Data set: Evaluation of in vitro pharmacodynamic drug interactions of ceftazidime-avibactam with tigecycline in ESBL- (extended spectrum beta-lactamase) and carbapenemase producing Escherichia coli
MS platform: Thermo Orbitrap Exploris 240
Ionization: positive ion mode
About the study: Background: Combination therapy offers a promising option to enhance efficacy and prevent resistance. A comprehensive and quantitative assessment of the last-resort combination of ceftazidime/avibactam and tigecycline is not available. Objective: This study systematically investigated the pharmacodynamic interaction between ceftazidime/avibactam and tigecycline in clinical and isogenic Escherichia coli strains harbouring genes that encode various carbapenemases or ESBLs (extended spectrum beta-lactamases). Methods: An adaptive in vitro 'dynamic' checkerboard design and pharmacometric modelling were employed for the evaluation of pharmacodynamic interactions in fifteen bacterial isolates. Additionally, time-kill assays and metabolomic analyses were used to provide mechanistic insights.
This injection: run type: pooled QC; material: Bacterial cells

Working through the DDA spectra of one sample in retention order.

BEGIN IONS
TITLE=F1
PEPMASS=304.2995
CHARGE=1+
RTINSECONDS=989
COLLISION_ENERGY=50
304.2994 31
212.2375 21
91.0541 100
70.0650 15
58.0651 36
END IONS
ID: The ion is C21H38N+. Likely class: Benzene and substituted derivatives. Confidence 1.00.
Peak assignments: m/z 304.2994 C21H38N+ precursor | m/z 212.2375 C14H30N+ (loss of C7H8) | m/z 91.0541 C7H7+ | m/z 70.0650 C4H8N+ | m/z 58.0651 C3H8N+

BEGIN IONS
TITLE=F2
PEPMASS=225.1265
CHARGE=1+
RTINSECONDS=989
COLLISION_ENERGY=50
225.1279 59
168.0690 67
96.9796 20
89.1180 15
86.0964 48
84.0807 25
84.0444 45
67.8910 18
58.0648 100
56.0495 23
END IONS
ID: The ion is C8H21N2O3S+. Likely class: Organic sulfonic acids and derivatives. Confidence 1.00.
Peak assignments: m/z 225.1279 C8H21N2O3S+ precursor | m/z 168.0690 C5H14NO3S+ (loss of C3H7N) | m/z 86.0964 C5H12N+ (loss of C3H9NO3S) | m/z 84.0807 C5H10N+ (loss of C3H11NO3S) | m/z 84.0444 C4H6NO+ (loss of C4H15NO2S) | m/z 58.0648 C3H8N+ (loss of C5H13NO3S) | m/z 56.0495 C3H6N+ (loss of C5H15NO3S)
Chance of each structure for C8H21N2O3S [M]+: 3-aminopropyl-dimethyl-(3-sulfopropyl)azanium, C[N+](C)(CCCN)CCCS(=O)(=O)O (0.30) | something else (0.70)

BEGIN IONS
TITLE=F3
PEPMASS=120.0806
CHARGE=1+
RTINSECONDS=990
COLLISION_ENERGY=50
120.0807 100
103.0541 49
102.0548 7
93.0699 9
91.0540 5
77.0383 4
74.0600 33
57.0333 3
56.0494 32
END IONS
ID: The ion is C8H10N+. Possibly formed in the source. Confidence 1.00.
Peak assignments: m/z 120.0807 C8H10N+ precursor | m/z 103.0541 C8H7+ (loss of NH3) | m/z 93.0699 C7H9+ (loss of HCN) | m/z 91.0540 C7H7+ (loss of CH3N) | m/z 77.0383 C6H5+ (loss of C2H5N) | m/z 56.0494 C3H6N+ (loss of C5H4)

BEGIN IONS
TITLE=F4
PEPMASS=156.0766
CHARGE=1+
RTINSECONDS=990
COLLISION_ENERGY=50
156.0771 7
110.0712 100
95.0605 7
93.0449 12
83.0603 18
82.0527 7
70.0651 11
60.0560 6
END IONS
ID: [M+H]+, C6H9N3O2, O=C(O)C(N)Cc1cnc[nH]1, histidine [level 2]. Class: Organic acids and derivatives / Carboxylic acids and derivatives.
Peak assignments: m/z 156.0771 C6H10N3O2+ precursor | m/z 110.0712 C5H8N3+ histidine immonium | m/z 95.0605 C5H7N2+ (loss of CH3NO2) | m/z 93.0449 C5H5N2+ (loss of CH5NO2) | m/z 83.0603 C4H7N2+ (*Cc1cnc[nH]1)

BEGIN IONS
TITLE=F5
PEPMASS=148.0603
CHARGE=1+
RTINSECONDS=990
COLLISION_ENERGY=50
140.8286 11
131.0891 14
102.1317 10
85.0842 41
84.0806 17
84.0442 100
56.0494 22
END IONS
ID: The ion is C5H10NO4+. Likely class: Carboxylic acids and derivatives. Possibly formed in the source. Confidence 1.00.
Peak assignments: m/z 84.0442 C4H6NO+ (loss of CH2O2 + H2O) | m/z 56.0494 C3H6N+ (loss of C2H4O4)

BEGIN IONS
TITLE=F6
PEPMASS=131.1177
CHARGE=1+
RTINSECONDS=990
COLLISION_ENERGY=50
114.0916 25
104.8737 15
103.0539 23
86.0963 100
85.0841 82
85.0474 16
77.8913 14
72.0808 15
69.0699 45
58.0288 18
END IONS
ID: C6H15N2O+; most likely C6H14N2O as [M+H]+. No structure assigned. Confidence 0.95.
Peak assignments: m/z 114.0916 C6H12NO+ (loss of NH3) | m/z 86.0963 C5H12N+ (loss of CH3NO) | m/z 72.0808 C4H10N+ (loss of C2H5NO) | m/z 69.0699 C5H9+ (loss of CH6N2O) | m/z 58.0288 C2H4NO+ (loss of C4H11N)
Chance of each structure for C6H14N2O [M+H]+: N-(5-aminopentyl)formamide, NCCCCCNC=O (0.45) | something else (0.55)

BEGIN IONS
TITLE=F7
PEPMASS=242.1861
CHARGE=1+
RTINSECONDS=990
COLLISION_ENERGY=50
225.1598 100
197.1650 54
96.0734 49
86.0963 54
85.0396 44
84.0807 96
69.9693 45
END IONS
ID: The ion is C12H24N3O2+. Confidence 0.97.
Peak assignments: m/z 225.1598 C12H21N2O2+ (loss of NH3) | m/z 197.1650 C11H21N2O+ (loss of CH3NO) | m/z 86.0963 C5H12N+ (loss of C7H12N2O2) | m/z 85.0396 C3H5N2O+ (loss of C9H19NO) | m/z 84.0807 C5H10N+ (loss of C7H14N2O2)

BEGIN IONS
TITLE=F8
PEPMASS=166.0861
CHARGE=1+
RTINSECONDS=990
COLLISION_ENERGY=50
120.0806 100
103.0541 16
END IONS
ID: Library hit: Phenylalanine; C9H11NO2; [M+H]+; NC(Cc1ccccc1)C(=O)O. Compound class: Organic acids and derivatives / Carboxylic acids and derivatives.
Peak assignments: m/z 120.0806 C8H10N+ (loss of CH2O2) | m/z 103.0541 C8H7+ (loss of CH5NO2)
